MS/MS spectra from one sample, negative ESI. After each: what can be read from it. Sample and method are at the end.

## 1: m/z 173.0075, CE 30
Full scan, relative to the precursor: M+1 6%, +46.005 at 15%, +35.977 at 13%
<55.017, 40> (C3H3O-)
<59.012, 81> (C2H3O2- acetate or sugar cross-ring ion)
<71.012, 909> (C3H3O2-)
<72.991, 37> (C2HO3-)
<73.028, 44>
<83.012, 68> (C4H3O2- (loss of C2H2O4))
<99.007, 326> (C4H3O3- (loss of C2H2O3))
<111.007, 38> (C5H3O3- (loss of CH2O3))
<112.986, 996> (C4HO4- from *C1OC(=O)C(=O)C1=O)
<124.987, 82>
<128.877, 377>
<142.997, 999> (C5H3O5- (loss of CH2O))
<154.945, 143>
<173.007, 57> (C6H5O6- precursor)
Call: Putatively Dehydroascorbic acid (C6H6O6, [M-H]-): O=C1OC(C(O)CO)C(=O)C1=O. (Organoheterocyclic compounds / Lactones). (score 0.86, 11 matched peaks). tR 313 s.

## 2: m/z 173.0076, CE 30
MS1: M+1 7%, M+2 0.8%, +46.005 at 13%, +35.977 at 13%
<57.033, 44>
<59.012, 157> (C2H3O2-)
<71.012, 647> (C3H3O2-)
<83.012, 69> (C4H3O2- (loss of C2H2O4))
<99.007, 276> (C4H3O3- (loss of C2H2O3))
<100.074, 32>
<112.986, 999> (C4HO4- (loss of C2H4O2))
<115.002, 31> (C4H3O4- (loss of C2H2O2))
<124.986, 54>
<128.877, 516>
<130.957, 30>
<142.997, 832> (C5H3O5- (loss of CH2O))
<154.946, 154>
<173.008, 61> (C6H5O6- precursor)
Call: Level 3: C6H6O6 | [M-H]- | Dehydroascorbic acid or isomer | O=C1OC(C(O)CO)C(=O)C1=O. Compound class: Lactones. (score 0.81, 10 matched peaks). tR 316 s.

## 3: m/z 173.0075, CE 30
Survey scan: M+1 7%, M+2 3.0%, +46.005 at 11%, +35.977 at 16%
<59.012, 56> (C2H3O2-)
<71.012, 704> (C3H3O2-)
<77.096, 35>
<83.012, 84> (C4H3O2- (loss of C2H2O4))
<99.007, 266> (C4H3O3- (loss of C2H2O3))
<112.986, 999> (C4HO4- (loss of C2H4O2))
<116.919, 41>
<124.986, 75>
<128.876, 596>
<142.997, 859> (C5H3O5- (loss of CH2O))
<154.946, 230>
Call: Level 3: C6H6O6 | [M-H]- | Dehydroascorbic acid or isomer | O=C1OC(C(O)CO)C(=O)C1=O. Belongs to Organoheterocyclic compounds > Lactones. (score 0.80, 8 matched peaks). tR 319 s.

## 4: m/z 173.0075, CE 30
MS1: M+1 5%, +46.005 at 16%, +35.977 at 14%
<59.012, 77>
<71.012, 734> (C3H3O2-)
<76.045, 51>
<83.012, 70> (C4H3O2- (loss of C2H2O4))
<99.007, 269> (C4H3O3- (loss of C2H2O3))
<112.986, 812> (C4HO4- (loss of C2H4O2))
<115.002, 61> (C4H3O4- (loss of C2H2O2))
<124.986, 85>
<128.877, 476>
<142.997, 999> (C5H3O5- (loss of CH2O))
<154.946, 265>
<173.008, 80> (C6H5O6- precursor)
Call: [M-H]- of C6H6O6. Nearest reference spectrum Dehydroascorbic acid, O=C1OC(C(O)CO)C(=O)C1=O; the fit is partial, so an isomer is as likely. (Organoheterocyclic compounds > Lactones). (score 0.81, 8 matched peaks). tR 322 s.

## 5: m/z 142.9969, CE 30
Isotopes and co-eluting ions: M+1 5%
<71.012, 270> (C3H3O2- (loss of C2O3))
<110.899, 176>
<124.986, 238>
<142.997, 999> (C5H3O5- precursor)
Call: Composition C5H3O5-; not identified further. (p = 0.91). tR 322 s.

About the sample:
Sample origin: Homo sapiens
Acquired on: Thermo Q Exactive Plus Orbitrap
Sample: material: jejunum lumen supernatant; method: HILIC, negative mode; time: time point 1; factor: Time point 1
Study: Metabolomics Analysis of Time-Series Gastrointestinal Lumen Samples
